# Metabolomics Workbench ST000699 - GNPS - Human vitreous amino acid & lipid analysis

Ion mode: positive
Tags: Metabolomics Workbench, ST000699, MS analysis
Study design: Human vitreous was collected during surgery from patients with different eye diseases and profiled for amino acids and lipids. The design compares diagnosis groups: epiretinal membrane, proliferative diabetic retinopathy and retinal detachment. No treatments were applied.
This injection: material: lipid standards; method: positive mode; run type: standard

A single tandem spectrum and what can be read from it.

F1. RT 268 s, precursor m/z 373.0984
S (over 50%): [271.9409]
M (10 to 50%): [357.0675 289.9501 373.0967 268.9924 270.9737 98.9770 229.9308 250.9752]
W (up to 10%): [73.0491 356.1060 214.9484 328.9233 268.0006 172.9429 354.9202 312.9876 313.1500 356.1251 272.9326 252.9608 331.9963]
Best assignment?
No confident match or formula.
